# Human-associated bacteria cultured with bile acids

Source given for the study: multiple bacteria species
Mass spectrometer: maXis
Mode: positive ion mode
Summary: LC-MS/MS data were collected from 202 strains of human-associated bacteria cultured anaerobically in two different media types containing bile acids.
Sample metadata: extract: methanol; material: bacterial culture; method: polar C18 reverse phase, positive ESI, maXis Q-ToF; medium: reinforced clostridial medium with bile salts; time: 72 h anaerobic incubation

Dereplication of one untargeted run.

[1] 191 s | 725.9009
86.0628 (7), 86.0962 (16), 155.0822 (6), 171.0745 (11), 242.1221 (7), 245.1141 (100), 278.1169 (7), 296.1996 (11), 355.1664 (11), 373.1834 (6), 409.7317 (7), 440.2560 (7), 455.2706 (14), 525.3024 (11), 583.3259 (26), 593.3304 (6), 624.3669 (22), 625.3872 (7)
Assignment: Unassigned.

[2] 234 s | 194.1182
84.0433 (7), 89.0364 (7), 100.9550 (6), 105.0656 (7), 107.0484 (100, C7H7O+ (C4H9NO lost)), 109.0886 (7), 122.0770 (9), 131.9264 (8), 133.9725 (7), 134.9643 (6), 135.0442 (63, C8H7O2+ (C3H9N lost)), 136.0455 (17), 140.9532 (10), 141.9586 (7), 149.0509 (13), 154.9444 (11), 168.1488 (7), 182.9694 (13)
Assignment: Composition C11H16NO2+; not identified further.

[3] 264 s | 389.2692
95.0863 (22, C7H11+), 143.0856 (21, C11H11+), 159.1181 (19), 197.1329 (18, C15H17+), 209.1341 (22), 225.1648 (21, C17H21+), 227.1441 (24, C16H19O+), 229.1593 (21, C16H21O+), 235.1488 (20), 245.1543 (28, C16H21O2+), 253.1585 (22), 271.1698 (19, C18H23O2+), 317.2260 (29, C24H29+ (H8O4 lost)), 335.2368 (83, C24H31O+ (3 H2O lost)), 336.2422 (20), 353.2484 (100, C24H33O2+ (2 H2O lost)), 354.2498 (26), 371.2581 (29, C24H35O3+ (H2O lost))
Assignment: Composition C24H37O4+; not identified further.

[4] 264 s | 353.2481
143.0859 (72, C11H11+), 145.1017 (100, C11H13+), 157.1016 (40, C12H13+), 169.1022 (38), 183.1165 (34, C14H15+), 185.1318 (52, C14H17+), 209.1319 (50, C16H17+), 210.1387 (40), 225.1644 (47, C17H21+), 227.1436 (47, C16H19O+), 235.1492 (84, C18H19+), 245.1539 (64, C16H21O2+), 253.1590 (80, C18H21O+), 271.1686 (70, C18H23O2+ (C6H10 lost)), 297.1869 (71), 317.2242 (51), 335.2357 (53, C24H31O+ (H2O lost)), 353.2474 (67, C24H33O2+ (precursor))
Assignment: Composition C24H33O2+; not identified further. Likely class: Steroids and steroid derivatives. Possibly formed in the source.

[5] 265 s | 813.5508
245.1529 (12, C16H21O2+), 246.1579 (4), 253.1584 (4, C18H21O+), 271.1695 (18, C18H23O2+), 317.2265 (8, C24H29+), 335.2389 (30, C24H31O+), 336.2419 (6), 353.2481 (100, C24H33O2+), 354.2515 (26), 355.2510 (4), 371.2570 (52, C24H35O3+), 372.2605 (11), 389.2690 (36, C24H37O4+), 390.2714 (10)
Assignment: Composition C48H77O10+; not identified further.

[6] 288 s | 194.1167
79.0550 (10, C6H7+), 107.0497 (42, C7H7O+ (C4H9NO lost)), 133.0657 (8, C9H9O+ (C2H7NO lost)), 134.9432 (6), 135.0433 (100, C8H7O2+ (C3H9N lost)), 136.0493 (7), 179.1056 (9)
Assignment: Composition C11H16NO2+; not identified further.
Candidates, with the chance of each: (4-carboxyphenyl)methyl-trimethylazanium, C[N+](C)(C)Cc1ccc(C(=O)O)cc1 as [M]+ 0.14; 2-phenyl-2-(trimethylazaniumyl)acetate, C[N+](C)(C)C(C(=O)[O-])c1ccccc1 as [M+H]+ 0.03; C[N+](C)(C)CC(=O)c1ccc(O)cc1 as [M]+ (in silico) 0.03; none of these 0.80

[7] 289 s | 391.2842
95.0855 (13, C7H11+), 105.0714 (24), 121.0996 (23), 133.1012 (31, C10H13+), 135.1208 (14), 145.1015 (20, C11H13+), 147.1160 (16, C11H15+), 159.1177 (25, C12H15+), 161.1315 (14, C12H17+), 171.1140 (19), 173.1333 (16, C13H17+), 199.1508 (15), 213.1702 (32), 227.1422 (15), 245.1529 (18, C16H21O2+), 337.2568 (16), 355.2639 (100, C24H35O2+ (2 H2O lost)), 356.2691 (37)
Assignment: [M+H-H2O]+ of C24H40O5: cholic acid, CC(CCC(=O)O)C1CCC2C3C(O)CC4CC(O)CCC4(C)C3CC(O)C12C, or an isomer much like it. Likely class: Steroids and steroid derivatives.
Candidates, with the chance of each: 3alpha,12alpha-Dihydroxy-5beta-chol-8-en-24-oic Acid, CC(CCC(=O)O)C1CCC2C3=C(CC(O)C21C)C1(C)CCC(O)CC1CC3 as [M+H]+ 0.16; cholic acid, CC(CCC(=O)O)C1CCC2C3C(O)CC4CC(O)CCC4(C)C3CC(O)C12C as [M+H-H2O]+ 0.10; avicholic acid, CC(CCC(=O)O)C1C(O)CC2C3C(O)CC4CC(O)CCC4(C)C3CCC21C as [M+H-H2O]+ 0.03; none of these 0.71

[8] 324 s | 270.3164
85.1008 (1, C6H13+), 102.1277 (3, C6H16N+), 103.1295 (1), 184.2066 (2, C12H26N+ (C6H14 lost)), 186.2225 (28, C12H28N+ (C6H12 lost)), 187.2247 (4), 270.3159 (100, C18H40N+ (precursor))
Assignment: Composition C18H40N+; not identified further. Likely class: Organonitrogen compounds.

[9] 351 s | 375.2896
81.0708 (34, C6H9+), 84.0900 (16), 105.0697 (26, C8H9+), 119.0844 (24), 121.1015 (26, C9H13+), 135.1182 (22), 147.1186 (21), 149.1313 (24), 161.1352 (30), 175.1514 (17), 181.1233 (31, C11H17O2+), 195.1446 (17), 215.1796 (32, C16H23+), 219.1454 (17), 239.1833 (20), 243.2101 (17, C18H27+), 357.2780 (100, C24H37O2+ (H2O lost)), 358.2834 (18)
Assignment: Composition C24H39O3+; not identified further.

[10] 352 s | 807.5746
415.2817 (100, C24H40NaO4+), 416.2857 (27), 417.2884 (3), 433.2933 (17), 434.2963 (6)
Assignment: Composition C48H80NaO8+; not identified further.

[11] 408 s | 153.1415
77.0390 (2, C6H5+ (C3H12N2 lost)), 97.0804 (7), 111.0920 (6, C6H11N2+ (C3H6 lost)), 125.1072 (13, C7H13N2+ (C2H4 lost)), 153.1387 (100, C9H17N2+ (precursor))
Assignment: Composition C9H17N2+; not identified further.
